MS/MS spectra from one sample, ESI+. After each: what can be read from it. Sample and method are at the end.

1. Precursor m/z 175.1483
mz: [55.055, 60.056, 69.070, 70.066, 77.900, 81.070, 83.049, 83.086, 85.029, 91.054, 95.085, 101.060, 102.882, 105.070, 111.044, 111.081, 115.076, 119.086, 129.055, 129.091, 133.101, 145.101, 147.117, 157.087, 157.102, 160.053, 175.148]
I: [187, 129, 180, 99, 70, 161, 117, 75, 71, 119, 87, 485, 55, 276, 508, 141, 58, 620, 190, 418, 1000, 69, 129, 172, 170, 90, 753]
Composition C13H19+; not identified further. Confidence 1.00. RT = 2.8 min.
Structure candidates for C13H20O [M+H-H2O]+, most likely first: Ionone, CC(=O)C=CC1C(C)=CCCC1(C)C (0.21) | C=C(C)C1CC=C(C)C(O)(C=CC)C1 (0.11) | 2,5,5-trimethyl-1,3,6,7-tetrahydronaphthalen-2-ol, CC1(O)CC=C2C(=CCCC2(C)C)C1 (0.10) | something else (0.58)
Peaks: 55.055 = C4H7+ | 69.070 = C5H9+ | 81.070 = C6H9+ loss of C7H10 | 83.086 = C6H11+ loss of C7H8 | 91.054 = C7H7+ loss of C6H12 | 95.085 = C7H11+ loss of C6H8 | 105.070 = C8H9+ loss of C5H10 | 119.086 = C9H11+ loss of C4H8 | 133.101 = C10H13+ loss of C3H6 | 145.101 = C11H13+ loss of C2H6 | 147.117 = C11H15+ loss of C2H4 | 175.148 = C13H19+ (precursor)

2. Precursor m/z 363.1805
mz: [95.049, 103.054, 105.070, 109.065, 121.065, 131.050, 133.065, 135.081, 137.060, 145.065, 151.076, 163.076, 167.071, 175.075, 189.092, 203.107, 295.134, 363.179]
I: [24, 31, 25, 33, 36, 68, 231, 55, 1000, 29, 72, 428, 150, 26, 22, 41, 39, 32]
[M+H]+ of C20H26O6. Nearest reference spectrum Secoisolariciresinol, COc1cc(CC(CO)C(CO)Cc2ccc(O)c(OC)c2)ccc1O; the fit is partial, so an isomer is as likely. RT = 2.9 min.
Peaks: 103.054 = C8H7+ | 105.070 = C8H9+ | 131.050 = C9H7O+ | 133.065 = C9H9O+ | 135.081 = C9H11O+ | 137.060 = C8H9O2+ | 145.065 = C10H9O+ | 151.076 = C9H11O2+ | 163.076 = C10H11O2+ | 175.075 = C11H11O2+ | 189.092 = C12H13O2+ | 203.107 = C13H15O2+ | 363.179 = C20H27O6+ (precursor)

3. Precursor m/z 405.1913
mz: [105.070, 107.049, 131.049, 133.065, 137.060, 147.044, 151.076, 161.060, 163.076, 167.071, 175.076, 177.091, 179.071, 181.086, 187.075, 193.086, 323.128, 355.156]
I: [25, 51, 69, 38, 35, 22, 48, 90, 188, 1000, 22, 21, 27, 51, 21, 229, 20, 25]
Composition C22H29O7+; not identified further. Confidence 1.00. RT = 2.9 min.
Peaks: 107.049 = C7H7O+ | 131.049 = C9H7O+ | 151.076 = C9H11O2+ | 161.060 = C10H9O2+ | 163.076 = C10H11O2+ | 167.071 = C9H11O3+ | 181.086 = C10H13O3+ | 193.086 = C11H13O3+

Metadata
Sample origin: Homo sapiens
MS platform: Q Exactive
Study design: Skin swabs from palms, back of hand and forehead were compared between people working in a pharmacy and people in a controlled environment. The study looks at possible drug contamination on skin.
Material: skin swab
Data set: Pharm vs Control Skin study
Keywords: Skin, Metabolomics, Drugs
